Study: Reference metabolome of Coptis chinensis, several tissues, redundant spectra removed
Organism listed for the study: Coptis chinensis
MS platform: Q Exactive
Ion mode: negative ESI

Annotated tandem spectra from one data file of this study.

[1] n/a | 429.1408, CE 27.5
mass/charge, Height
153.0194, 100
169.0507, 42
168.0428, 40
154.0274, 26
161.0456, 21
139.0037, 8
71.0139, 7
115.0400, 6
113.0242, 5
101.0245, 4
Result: Composition C19H25O11-; not identified further.
Peak assignments: 71.0139 C3H3O2- | 101.0245 C4H5O3- | 113.0242 C5H5O3- | 115.0400 C5H7O3- | 153.0194 C7H5O4- | 154.0274 C7H6O4-• | 161.0456 C6H9O5- | 168.0428 C8H8O4-• | 169.0507 C8H9O4-

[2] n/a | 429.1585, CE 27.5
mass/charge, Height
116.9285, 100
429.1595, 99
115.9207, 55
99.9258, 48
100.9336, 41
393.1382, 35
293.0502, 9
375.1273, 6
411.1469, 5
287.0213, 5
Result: No confident match or formula.

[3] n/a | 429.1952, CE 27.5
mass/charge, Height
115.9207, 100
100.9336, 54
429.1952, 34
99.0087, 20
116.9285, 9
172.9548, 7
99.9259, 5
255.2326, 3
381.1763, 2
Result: Unassigned.

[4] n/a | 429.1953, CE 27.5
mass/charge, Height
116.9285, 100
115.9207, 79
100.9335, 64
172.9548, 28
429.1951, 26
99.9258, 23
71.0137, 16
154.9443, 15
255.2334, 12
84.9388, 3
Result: No confident match or formula.

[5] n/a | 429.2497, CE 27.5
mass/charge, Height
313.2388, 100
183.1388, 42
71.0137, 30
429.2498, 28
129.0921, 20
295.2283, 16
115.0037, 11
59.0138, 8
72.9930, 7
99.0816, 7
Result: Likely formula C22H38O8 ([M-H]-, ion C22H37O8-).
Peak assignments: 59.0138 C2H3O2- | 71.0137 C3H3O2- | 72.9930 C2HO3- | 99.0816 C6H11O- | 115.0037 C4H3O4- | 129.0921 C7H13O2- | 183.1388 C11H19O2- | 295.2283 C18H31O3- | 313.2388 C18H33O4- | 429.2498 C22H37O8- (precursor)

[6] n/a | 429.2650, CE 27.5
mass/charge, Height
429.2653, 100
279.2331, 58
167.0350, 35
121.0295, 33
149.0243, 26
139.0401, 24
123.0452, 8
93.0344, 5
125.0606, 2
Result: Composition C26H37O5-; not identified further.
Peak assignments: 93.0344 C6H5O- | 121.0295 C7H5O2- | 123.0452 C7H7O2- | 139.0401 C7H7O3- | 149.0243 C8H5O3- | 167.0350 C8H7O4- | 279.2331 C18H31O2- | 429.2653 C26H37O5- (precursor)

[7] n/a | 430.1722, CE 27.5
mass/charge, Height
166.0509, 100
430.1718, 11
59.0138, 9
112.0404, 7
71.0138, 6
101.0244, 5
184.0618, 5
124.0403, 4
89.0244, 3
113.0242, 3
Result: Ion C19H28NO10-; neutral C19H29NO10, RDBE 6; structure open.
Peak assignments: 59.0138 C2H3O2- | 71.0138 C3H3O2- | 101.0244 C4H5O3- | 112.0404 C5H6NO2- | 166.0509 C8H8NO3- | 184.0618 C8H10NO4- | 430.1718 C19H28NO10- (precursor)

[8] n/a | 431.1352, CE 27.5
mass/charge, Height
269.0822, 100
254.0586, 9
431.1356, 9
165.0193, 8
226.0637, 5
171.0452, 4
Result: Likely formula C22H24O9 ([M-H]-, ion C22H23O9-). Class: Flavonoids.
Peak assignments: 165.0193 C8H5O4- | 269.0822 C16H13O4- | 431.1356 C22H23O9- (precursor)

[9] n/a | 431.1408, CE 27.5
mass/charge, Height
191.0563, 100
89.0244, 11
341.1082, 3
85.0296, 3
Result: No confident match or formula.

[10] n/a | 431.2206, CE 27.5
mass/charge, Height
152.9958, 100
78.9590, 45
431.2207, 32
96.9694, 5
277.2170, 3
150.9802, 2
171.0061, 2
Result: [M-H]- of LPA 18:3, C21H37O7P.
Peak assignments: 78.9590 O3P- | 96.9694 H2O4P- | 152.9958 C3H6O5P- | 431.2207 C21H36O7P- (precursor)

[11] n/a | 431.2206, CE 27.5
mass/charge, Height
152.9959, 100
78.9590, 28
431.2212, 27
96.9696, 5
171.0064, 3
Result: [M-H]- of LPA 18:3, C21H37O7P.
Peak assignments: 78.9590 O3P- | 96.9696 H2O4P- | 152.9959 C3H6O5P- | 431.2212 C21H36O7P- (precursor)

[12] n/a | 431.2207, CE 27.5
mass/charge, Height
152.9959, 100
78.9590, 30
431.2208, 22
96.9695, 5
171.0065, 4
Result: [M-H]- of LPA 18:3, C21H37O7P.
Peak assignments: 78.9590 O3P- | 96.9695 H2O4P- | 152.9959 C3H6O5P- | 431.2208 C21H36O7P- (precursor)

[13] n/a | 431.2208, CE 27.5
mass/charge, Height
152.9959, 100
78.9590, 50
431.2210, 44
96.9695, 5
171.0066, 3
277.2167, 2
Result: [M-H]- of LPA 18:3, C21H37O7P.
Peak assignments: 78.9590 O3P- | 96.9695 H2O4P- | 152.9959 C3H6O5P- | 431.2210 C21H36O7P- (precursor)

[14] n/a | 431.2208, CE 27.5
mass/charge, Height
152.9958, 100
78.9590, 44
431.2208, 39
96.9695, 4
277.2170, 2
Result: [M-H]- of LPA 18:3, C21H37O7P.
Peak assignments: 78.9590 O3P- | 152.9958 C3H6O5P- | 431.2208 C21H36O7P- (precursor)

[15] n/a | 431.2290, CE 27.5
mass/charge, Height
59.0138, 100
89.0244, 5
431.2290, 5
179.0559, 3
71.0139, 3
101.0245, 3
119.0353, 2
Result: Composition C21H35O9-; not identified further.
Peak assignments: 59.0138 C2H3O2- | 89.0244 C3H5O3- | 431.2290 C21H35O9- (precursor)

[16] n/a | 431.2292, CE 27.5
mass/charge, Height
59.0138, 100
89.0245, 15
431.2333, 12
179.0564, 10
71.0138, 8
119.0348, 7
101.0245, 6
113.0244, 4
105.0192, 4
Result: Composition C21H35O9-; not identified further.
Peak assignments: 59.0138 C2H3O2- | 71.0138 C3H3O2- | 89.0245 C3H5O3- | 101.0245 C4H5O3- | 105.0192 C3H5O4- | 113.0244 C5H5O3- | 119.0348 C4H7O4- | 179.0564 C6H11O6- | 431.2333 C21H35O9- (precursor)

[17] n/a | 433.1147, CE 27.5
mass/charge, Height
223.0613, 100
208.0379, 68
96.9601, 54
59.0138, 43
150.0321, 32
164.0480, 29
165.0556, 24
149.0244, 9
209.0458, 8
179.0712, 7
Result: Likely formula C21H22O10 ([M-H]-, ion C21H21O10-).
Peak assignments: 59.0138 C2H3O2- | 149.0244 C8H5O3- | 150.0321 C8H6O3-• | 164.0480 C9H8O3-• | 165.0556 C9H9O3- | 179.0712 C10H11O3- | 208.0379 C10H8O5-• | 209.0458 C10H9O5- | 223.0613 C11H11O5-

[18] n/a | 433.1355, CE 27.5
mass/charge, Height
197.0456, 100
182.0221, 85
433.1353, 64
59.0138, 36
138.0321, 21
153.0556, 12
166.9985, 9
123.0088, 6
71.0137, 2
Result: Composition C18H25O12-; not identified further.
Peak assignments: 59.0138 C2H3O2- | 138.0321 C7H6O3-• | 153.0556 C8H9O3- | 182.0221 C8H6O5-• | 197.0456 C9H9O5- | 433.1353 C18H25O12- (precursor)

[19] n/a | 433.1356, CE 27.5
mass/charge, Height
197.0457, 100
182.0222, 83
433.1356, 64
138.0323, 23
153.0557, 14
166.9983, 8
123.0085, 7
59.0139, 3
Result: Likely formula C18H26O12 ([M-H]-, ion C18H25O12-).
Peak assignments: 138.0323 C7H6O3-• | 153.0557 C8H9O3- | 182.0222 C8H6O5-• | 197.0457 C9H9O5- | 433.1356 C18H25O12- (precursor)
Structure candidates for C18H26O12 [M-H]-, most likely first: COc1cc(C(=O)OCC(O)COC2OC(CO)C(O)C(O)C2O)cc(OC)c1O (in silico), p=0.10 | COc1cc(C(=O)O)cc(OC)c1OC(CO)COC1OC(CO)C(O)C(O)C1O (in silico), p=0.04 | not listed, p=0.86

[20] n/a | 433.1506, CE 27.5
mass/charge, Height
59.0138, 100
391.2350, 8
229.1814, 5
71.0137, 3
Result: Likely formula C22H26O9 ([M-H]-, ion C22H25O9-).
Peak assignments: 59.0138 C2H3O2-

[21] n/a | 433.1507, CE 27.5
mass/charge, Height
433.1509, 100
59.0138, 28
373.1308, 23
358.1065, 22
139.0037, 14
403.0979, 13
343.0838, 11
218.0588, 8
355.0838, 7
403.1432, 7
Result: Composition C22H25O9-; not identified further.
Peak assignments: 59.0138 C2H3O2- | 218.0588 C12H10O4-• | 343.0838 C18H15O7- loss of C4H10O2 | 355.0838 C19H15O7- loss of C3H10O2 | 358.1065 C19H18O7-• | 373.1308 C20H21O7- loss of C2H4O2 | 433.1509 C22H25O9- (precursor)

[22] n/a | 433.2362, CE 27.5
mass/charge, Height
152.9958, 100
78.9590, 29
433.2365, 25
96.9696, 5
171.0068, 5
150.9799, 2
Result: Likely formula C21H39O7P ([M-H]-, ion C21H38O7P-). Class: Glycerophospholipids.
Peak assignments: 78.9590 O3P- | 96.9696 H2O4P- | 152.9958 C3H6O5P- | 171.0068 C3H8O6P- | 433.2365 C21H38O7P- (precursor)

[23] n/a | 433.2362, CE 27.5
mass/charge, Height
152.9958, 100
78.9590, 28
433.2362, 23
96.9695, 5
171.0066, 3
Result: Likely formula C21H39O7P ([M-H]-, ion C21H38O7P-). Class: Glycerophospholipids.
Peak assignments: 78.9590 O3P- | 96.9695 H2O4P- | 152.9958 C3H6O5P- | 433.2362 C21H38O7P- (precursor)

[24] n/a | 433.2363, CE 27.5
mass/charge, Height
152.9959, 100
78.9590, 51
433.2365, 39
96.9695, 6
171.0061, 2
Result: Likely formula C21H39O7P ([M-H]-, ion C21H38O7P-). Class: Glycerophospholipids.
Peak assignments: 78.9590 O3P- | 96.9695 H2O4P- | 152.9959 C3H6O5P- | 433.2365 C21H38O7P- (precursor)

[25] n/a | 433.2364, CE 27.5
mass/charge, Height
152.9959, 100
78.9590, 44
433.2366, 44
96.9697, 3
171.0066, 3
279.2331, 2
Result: Likely formula C21H39O7P ([M-H]-, ion C21H38O7P-). Class: Glycerophospholipids.
Peak assignments: 78.9590 O3P- | 152.9959 C3H6O5P- | 433.2366 C21H38O7P- (precursor)

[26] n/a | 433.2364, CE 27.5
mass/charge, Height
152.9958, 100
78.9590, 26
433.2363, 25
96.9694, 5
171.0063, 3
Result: Likely formula C21H39O7P ([M-H]-, ion C21H38O7P-). Class: Glycerophospholipids.
Peak assignments: 78.9590 O3P- | 96.9694 H2O4P- | 152.9958 C3H6O5P- | 433.2363 C21H38O7P- (precursor)

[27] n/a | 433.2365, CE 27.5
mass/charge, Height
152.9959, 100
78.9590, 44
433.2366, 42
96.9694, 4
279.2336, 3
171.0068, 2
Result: Likely formula C21H39O7P ([M-H]-, ion C21H38O7P-). Class: Glycerophospholipids.
Peak assignments: 78.9590 O3P- | 96.9694 H2O4P- | 152.9959 C3H6O5P- | 433.2366 C21H38O7P- (precursor)

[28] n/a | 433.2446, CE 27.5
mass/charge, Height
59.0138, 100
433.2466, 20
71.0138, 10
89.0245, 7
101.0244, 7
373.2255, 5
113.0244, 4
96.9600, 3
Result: Composition C21H37O9-; not identified further.
Peak assignments: 59.0138 C2H3O2- | 71.0138 C3H3O2- | 89.0245 C3H5O3- | 101.0244 C4H5O3- | 433.2466 C21H37O9- (precursor)

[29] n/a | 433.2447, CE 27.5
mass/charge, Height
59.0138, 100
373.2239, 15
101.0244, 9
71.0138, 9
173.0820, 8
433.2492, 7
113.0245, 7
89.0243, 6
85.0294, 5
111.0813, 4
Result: Composition C21H37O9-; not identified further.
Peak assignments: 59.0138 C2H3O2- | 71.0138 C3H3O2- | 85.0294 C4H5O2- | 89.0243 C3H5O3- | 101.0244 C4H5O3- | 113.0245 C5H5O3- | 173.0820 C8H13O4- | 373.2239 C19H33O7- loss of C2H4O2 | 433.2492 C21H37O9- (precursor)

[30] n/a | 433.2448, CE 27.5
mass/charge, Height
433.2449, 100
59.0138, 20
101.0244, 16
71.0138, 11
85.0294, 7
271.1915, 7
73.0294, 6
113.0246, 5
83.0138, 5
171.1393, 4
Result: Composition C21H37O9-; not identified further.
Peak assignments: 59.0138 C2H3O2- | 71.0138 C3H3O2- | 73.0294 C3H5O2- | 83.0138 C4H3O2- | 85.0294 C4H5O2- | 101.0244 C4H5O3- | 113.0246 C5H5O3- | 171.1393 C10H19O2- | 271.1915 C15H27O4- | 433.2449 C21H37O9- (precursor)

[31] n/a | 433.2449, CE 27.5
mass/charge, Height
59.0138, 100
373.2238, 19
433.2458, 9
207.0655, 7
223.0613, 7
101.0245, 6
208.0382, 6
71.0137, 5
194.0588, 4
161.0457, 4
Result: Composition C21H37O9-; not identified further.
Peak assignments: 59.0138 C2H3O2- | 71.0137 C3H3O2- | 101.0245 C4H5O3- | 207.0655 C11H11O4- | 223.0613 C11H11O5- | 373.2238 C19H33O7- loss of C2H4O2 | 433.2458 C21H37O9- (precursor)

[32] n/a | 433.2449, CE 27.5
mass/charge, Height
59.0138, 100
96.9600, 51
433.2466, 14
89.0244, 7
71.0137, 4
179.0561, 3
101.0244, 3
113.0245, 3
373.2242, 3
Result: Composition C21H37O9-; not identified further.
Peak assignments: 59.0138 C2H3O2- | 71.0137 C3H3O2- | 89.0244 C3H5O3- | 433.2466 C21H37O9- (precursor)

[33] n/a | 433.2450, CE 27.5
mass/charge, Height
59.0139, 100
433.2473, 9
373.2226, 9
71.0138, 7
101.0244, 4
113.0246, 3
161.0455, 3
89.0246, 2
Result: Composition C21H37O9-; not identified further.
Peak assignments: 59.0139 C2H3O2- | 71.0138 C3H3O2- | 101.0244 C4H5O3- | 373.2226 C19H33O7- loss of C2H4O2 | 433.2473 C21H37O9- (precursor)

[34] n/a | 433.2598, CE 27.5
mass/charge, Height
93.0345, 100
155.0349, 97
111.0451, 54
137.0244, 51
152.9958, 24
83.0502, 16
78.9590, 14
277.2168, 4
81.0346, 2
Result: Likely formula C25H38O6 ([M-H]-, ion C25H37O6-).
Peak assignments: 83.0502 C5H7O- | 93.0345 C6H5O- | 111.0451 C6H7O2- | 137.0244 C7H5O3- | 155.0349 C7H7O4- | 277.2168 C18H29O2-

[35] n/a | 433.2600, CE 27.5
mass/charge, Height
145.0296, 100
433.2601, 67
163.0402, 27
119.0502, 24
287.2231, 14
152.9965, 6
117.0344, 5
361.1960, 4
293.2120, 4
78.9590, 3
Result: Likely formula C25H38O6 ([M-H]-, ion C25H37O6-).
Peak assignments: 117.0344 C8H5O- | 119.0502 C8H7O- | 145.0296 C9H5O2- | 163.0402 C9H7O3- | 287.2231 C16H31O4- | 433.2601 C25H37O6- (precursor)
Structure candidates for C25H38O6 [M-H]-, most likely first: O=C(O)CCCCCCCC(O)CCCCCCCOC(=O)C=Cc1ccc(O)cc1 (in silico), p=0.04 | O=C(O)CCCCCCCCC(O)CCCCCCOC(=O)C=Cc1ccc(O)cc1 (in silico), p=0.04 | O=C(O)CCCCCCCCC(CCCCCCO)OC(=O)C=Cc1ccc(O)cc1 (in silico), p=0.03 | not listed, p=0.89

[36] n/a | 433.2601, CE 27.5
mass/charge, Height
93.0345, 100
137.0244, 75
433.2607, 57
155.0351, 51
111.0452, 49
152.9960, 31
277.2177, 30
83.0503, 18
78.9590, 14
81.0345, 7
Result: Composition C25H37O6-; not identified further.
Peak assignments: 81.0345 C5H5O- | 83.0503 C5H7O- | 93.0345 C6H5O- | 111.0452 C6H7O2- | 137.0244 C7H5O3- | 155.0351 C7H7O4- | 277.2177 C18H29O2- | 433.2607 C25H37O6- (precursor)

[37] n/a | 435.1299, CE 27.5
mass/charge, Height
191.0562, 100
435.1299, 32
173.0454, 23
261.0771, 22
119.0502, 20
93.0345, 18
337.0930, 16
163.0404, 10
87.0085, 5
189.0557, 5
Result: Composition C21H23O10-; not identified further. Class: Organooxygen compounds.
Peak assignments: 87.0085 C3H3O3- | 93.0345 C6H5O- | 119.0502 C8H7O- | 163.0404 C9H7O3- | 173.0454 C7H9O5- | 189.0557 C11H9O3- | 191.0562 C7H11O6- | 261.0771 C14H13O5- | 337.0930 C16H17O8- loss of C5H6O2 | 435.1299 C21H23O10- (precursor)

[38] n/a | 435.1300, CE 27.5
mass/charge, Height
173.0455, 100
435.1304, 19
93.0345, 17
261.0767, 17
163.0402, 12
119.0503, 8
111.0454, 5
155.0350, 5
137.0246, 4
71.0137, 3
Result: Likely formula C21H24O10 ([M-H]-, ion C21H23O10-). Class: Organooxygen compounds.
Peak assignments: 93.0345 C6H5O- | 111.0454 C6H7O2- | 119.0503 C8H7O- | 137.0246 C7H5O3- | 155.0350 C7H7O4- | 163.0402 C9H7O3- | 173.0455 C7H9O5- | 261.0767 C14H13O5- | 435.1304 C21H23O10- (precursor)
